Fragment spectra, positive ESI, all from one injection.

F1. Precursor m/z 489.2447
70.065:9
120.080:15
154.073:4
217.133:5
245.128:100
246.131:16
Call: The ion is C28H33N4O4+. Elutes at 250 s.
Annotated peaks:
  70.065 = C4H8N+
  120.080 = C8H10N+
  217.133 = C13H17N2O+
  245.128 = C14H17N2O2+

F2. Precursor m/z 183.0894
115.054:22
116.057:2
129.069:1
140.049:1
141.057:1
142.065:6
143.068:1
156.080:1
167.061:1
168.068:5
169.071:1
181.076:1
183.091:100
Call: C12H10N2, seen as [M+H]+; assigned to Harman, Cc1nccc2c1[nH]c1ccccc12. Elutes at 252 s.
Annotated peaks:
  115.054 = C9H7+ (loss of C3H4N2)
  129.069 = C10H9+ (loss of C2H2N2)
  142.065 = C10H8N+ (loss of C2H3N)
  168.068 = C11H8N2+•
  183.091 = C12H11N2+ precursor
Possible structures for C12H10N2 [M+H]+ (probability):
  Harman, Cc1nccc2c1[nH]c1ccccc12, p=0.93
  none of these, p=0.07

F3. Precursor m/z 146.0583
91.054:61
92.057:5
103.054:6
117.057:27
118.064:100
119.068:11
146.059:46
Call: The ion is C9H8NO+. Elutes at 268 s.
Annotated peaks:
  91.054 = C7H7+ (loss of C2HNO)
  103.054 = C8H7+ (loss of HNCO)
  117.057 = C8H7N+•
  118.064 = C8H8N+ (loss of CO)
  146.059 = C9H8NO+ precursor

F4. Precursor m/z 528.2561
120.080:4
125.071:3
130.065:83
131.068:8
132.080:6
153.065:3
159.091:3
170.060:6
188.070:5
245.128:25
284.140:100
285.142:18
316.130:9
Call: Likely formula C30H33N5O4 ([M+H]+, ion C30H34N5O4+). Likely class: Carboxylic acids and derivatives. Elutes at 270 s.
Annotated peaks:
  120.080 = C8H10N+
  130.065 = C9H8N+
  132.080 = C9H10N+
  170.060 = C11H8NO+
  188.070 = C11H10NO2+
  245.128 = C14H17N2O2+
  284.140 = C16H18N3O2+
  316.130 = C16H18N3O4+
Possible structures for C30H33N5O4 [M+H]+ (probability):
  O=C1NC(Cc2c[nH]c3ccccc23)C(=O)N2CCCC2C(=O)NC(Cc2ccccc2)C(=O)N2CCCC12 (in silico), p=0.12
  O=C1NC(Cc2ccccc2)C(=O)N2CCCC2C(=O)N2CCCC2C(=O)NC1Cc1c[nH]c2ccccc12 (in silico), p=0.04
  none of these, p=0.84

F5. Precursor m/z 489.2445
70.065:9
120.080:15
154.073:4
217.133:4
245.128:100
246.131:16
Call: The ion is C28H33N4O4+. Elutes at 278 s.
Annotated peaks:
  70.065 = C4H8N+
  120.080 = C8H10N+
  217.133 = C13H17N2O+
  245.128 = C14H17N2O2+

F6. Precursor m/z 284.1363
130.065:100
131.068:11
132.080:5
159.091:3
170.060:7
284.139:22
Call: [M+H]+ of C16H17N3O2: cyclo(L-Trp-L-Pro), O=C1NC(Cc2c[nH]c3ccccc23)C(=O)N2CCCC12, or an isomer much like it. Elutes at 295 s.
Annotated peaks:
  130.065 = C9H8N+
  132.080 = C9H10N+
  170.060 = C11H8NO+
  284.139 = C16H18N3O2+ precursor
Possible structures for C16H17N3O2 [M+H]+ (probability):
  cyclo(L-Trp-L-Pro), O=C1NC(Cc2c[nH]c3ccccc23)C(=O)N2CCCC12, p=0.98
  none of these, p=0.02

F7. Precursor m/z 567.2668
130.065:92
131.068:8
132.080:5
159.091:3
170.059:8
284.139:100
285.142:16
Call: The ion is C32H35N6O4+. Likely class: Carboxylic acids and derivatives. Elutes at 296 s.
Annotated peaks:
  130.065 = C9H8N+
  132.080 = C9H10N+
  170.059 = C11H8NO+
  284.139 = C16H18N3O2+

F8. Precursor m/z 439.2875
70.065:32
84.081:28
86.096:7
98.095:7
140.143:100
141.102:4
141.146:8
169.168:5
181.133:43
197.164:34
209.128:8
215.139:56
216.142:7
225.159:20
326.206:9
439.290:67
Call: Likely formula C22H38N4O5 ([M+H]+, ion C22H39N4O5+). Elutes at 309 s.
Annotated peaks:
  70.065 = C4H8N+
  84.081 = C5H10N+
  86.096 = C5H12N+
  98.095 = C6H12N+
  140.143 = C9H18N+
  141.102 = C7H13N2O+
  181.133 = C10H17N2O+
  197.164 = C11H21N2O+
  209.128 = C11H17N2O2+
  215.139 = C10H19N2O3+
  225.159 = C12H21N2O2+
  326.206 = C16H28N3O4+
  439.290 = C22H39N4O5+ precursor

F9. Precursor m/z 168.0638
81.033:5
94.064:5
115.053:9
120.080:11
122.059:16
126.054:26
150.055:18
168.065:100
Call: Likely formula C8H9NO3 ([M+H]+, ion C8H10NO3+). Elutes at 311 s.
Annotated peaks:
  81.033 = C5H5O+ (loss of C3H5NO2)
  94.064 = C6H8N+ (loss of C2H2O3)
  122.059 = C7H8NO+ (loss of CH2O2)
  126.054 = C6H8NO2+ (loss of C2H2O)
  150.055 = C8H8NO2+ (loss of H2O)
  168.065 = C8H10NO3+ precursor
Possible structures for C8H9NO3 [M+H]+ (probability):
  2-acetyl-3-hydroxy-1-methylpyridin-4-one, CC(=O)c1c(O)c(=O)ccn1C, p=0.06
  Pyridoxal, Cc1ncc(CO)c(C=O)c1O, p=0.05
  none of these, p=0.89

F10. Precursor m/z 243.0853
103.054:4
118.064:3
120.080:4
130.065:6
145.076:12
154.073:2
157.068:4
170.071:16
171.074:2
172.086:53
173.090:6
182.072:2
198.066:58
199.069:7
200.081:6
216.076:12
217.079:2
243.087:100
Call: Putatively lumichrome (C12H10N4O2, [M+H]+): Cc1cc2nc3[nH]c(=O)[nH]c(=O)c3nc2cc1C. Elutes at 320 s.
Annotated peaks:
  103.054 = C8H7+
  118.064 = C8H8N+
  130.065 = C9H8N+
  145.076 = C9H9N2+ (loss of C3H2N2O2)
  170.071 = C10H8N3+ (loss of C2H3NO2)
  172.086 = C10H10N3+ (loss of C2HNO2)
  182.072 = C11H8N3+ (loss of CH3NO2)
  198.066 = C11H8N3O+ (loss of CH3NO)
  200.081 = C11H10N3O+ (loss of HNCO)
  216.076 = C11H10N3O2+ (loss of HCN)
  243.087 = C12H11N4O2+ precursor

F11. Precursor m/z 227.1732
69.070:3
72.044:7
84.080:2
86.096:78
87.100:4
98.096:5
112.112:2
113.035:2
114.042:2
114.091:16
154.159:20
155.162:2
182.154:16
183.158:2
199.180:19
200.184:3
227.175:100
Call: The ion is C12H23N2O2+. Elutes at 346 s.
Annotated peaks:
  72.044 = C3H6NO+
  86.096 = C5H12N+
  98.096 = C6H12N+
  114.091 = C6H12NO+
  154.159 = C10H20N+ (loss of C2H3NO2)
  182.154 = C11H20NO+ (loss of CH3NO)
  199.180 = C11H23N2O+ (loss of CO)
  227.175 = C12H23N2O2+ precursor

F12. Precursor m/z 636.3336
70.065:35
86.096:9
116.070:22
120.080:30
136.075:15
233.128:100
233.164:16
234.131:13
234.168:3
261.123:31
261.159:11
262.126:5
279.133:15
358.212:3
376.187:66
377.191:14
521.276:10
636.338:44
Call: Likely formula C34H45N5O7 ([M+H]+, ion C34H46N5O7+). Elutes at 348 s.
Annotated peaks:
  70.065 = C4H8N+
  86.096 = C5H12N+
  116.070 = C5H10NO2+
  120.080 = C8H10N+
  136.075 = C8H10NO+
  233.128 = C13H17N2O2+
  233.164 = C14H21N2O+
  261.123 = C14H17N2O3+
  261.159 = C15H21N2O2+
  279.133 = C14H19N2O4+
  376.187 = C19H26N3O5+
  521.276 = C29H37N4O5+
  636.338 = C34H46N5O7+ precursor
Possible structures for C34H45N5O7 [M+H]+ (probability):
  CCC(C)C(NC(=O)C(N)Cc1ccccc1)C(=O)N1CCCC1C(=O)NC(Cc1ccc(O)cc1)C(=O)N1CCCC1C(=O)O (in silico), p=0.07
  CC(C)CC(NC(=O)C(N)Cc1ccccc1)C(=O)N1CCCC1C(=O)NC(Cc1ccc(O)cc1)C(=O)N1CCCC1C(=O)O (in silico), p=0.03
  none of these, p=0.90

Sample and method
MS platform: impact
Medium: LB
Time: 48 h
Run type: medium control
Extract: ethyl acetate
Treatment: untreated control
Data set: Burkholderia trimethoprim LB
Tags: Burkholderia, Trimethoprim
